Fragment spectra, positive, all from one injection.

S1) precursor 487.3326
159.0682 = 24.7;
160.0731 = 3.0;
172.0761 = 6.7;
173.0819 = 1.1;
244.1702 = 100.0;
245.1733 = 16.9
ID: The ion is C32H43N2O2+. Likely class: Quinolines and derivatives. Retention 787 s.
Peak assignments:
- 244.1702: C16H22NO+
- 172.0761: C11H10NO+
- 159.0682: C10H9NO+•

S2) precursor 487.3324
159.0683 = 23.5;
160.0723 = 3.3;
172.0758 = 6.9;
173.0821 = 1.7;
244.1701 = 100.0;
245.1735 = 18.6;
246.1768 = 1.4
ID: The ion is C32H43N2O2+. Likely class: Quinolines and derivatives. Retention 787 s.
Peak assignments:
- 244.1701: C16H22NO+
- 172.0758: C11H10NO+
- 159.0683: C10H9NO+•

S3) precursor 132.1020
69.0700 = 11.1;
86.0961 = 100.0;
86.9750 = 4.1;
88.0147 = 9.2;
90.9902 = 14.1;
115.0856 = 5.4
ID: Ion C6H14NO2+, likely [M+H]+ of C6H13NO2; structure open. Likely class: Carboxylic acids and derivatives. Retention 788 s.
Peak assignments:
- 86.0961: C5H12N+
- 69.0700: C5H9+
Possible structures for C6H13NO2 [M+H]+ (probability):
- Leucine, CC(C)CC(N)C(=O)O: 0.32
- Isoleucine, CCC(C)C(N)C(=O)O: 0.04
- other: 0.64

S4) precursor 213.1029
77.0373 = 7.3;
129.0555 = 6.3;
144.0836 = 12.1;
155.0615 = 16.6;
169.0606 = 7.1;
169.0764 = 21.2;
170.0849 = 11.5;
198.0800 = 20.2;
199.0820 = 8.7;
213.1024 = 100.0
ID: Ion C13H13N2O+, likely [M+H]+ of C13H12N2O; structure open. Retention 790 s.
Peak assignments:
- 213.1024: C13H13N2O+ (precursor)
- 198.0800: C12H10N2O+•
- 170.0849: C11H10N2+•
- 169.0764: C11H9N2+
- 155.0615: C10H7N2+
Possible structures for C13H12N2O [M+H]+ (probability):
- Harmine, COc1ccc2c(c1)[nH]c1c(C)nccc12: 0.34
- 6-Methoxyharman, COc1ccc2[nH]c3c(C)nccc3c2c1: 0.12
- other: 0.54

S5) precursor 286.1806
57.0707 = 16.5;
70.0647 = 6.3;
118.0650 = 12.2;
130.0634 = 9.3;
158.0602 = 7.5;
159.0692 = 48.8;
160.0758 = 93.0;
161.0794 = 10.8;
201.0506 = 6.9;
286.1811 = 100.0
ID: Ion C18H24NO2+, likely [M+H]+ of C18H23NO2; structure open. Retention 791 s.
Peak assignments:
- 286.1811: C18H24NO2+ (precursor)
- 160.0758: C10H10NO+
- 158.0602: C10H8NO+
- 118.0650: C8H8N+
- 70.0647: C4H8N+
- 57.0707: C4H9+

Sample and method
Organism or sample type: Pseudomonas aeruginosa
Mass spectrometer: timsTOF Pro
Preparation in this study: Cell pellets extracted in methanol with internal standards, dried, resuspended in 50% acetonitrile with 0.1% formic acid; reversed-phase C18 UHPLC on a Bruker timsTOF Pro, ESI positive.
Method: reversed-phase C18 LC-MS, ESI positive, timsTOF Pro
Medium: LB medium
Material: bacterial cell pellet
Time: grown to OD600 about 2
Extract: methanol
Strain: isolate MHH16563
Project: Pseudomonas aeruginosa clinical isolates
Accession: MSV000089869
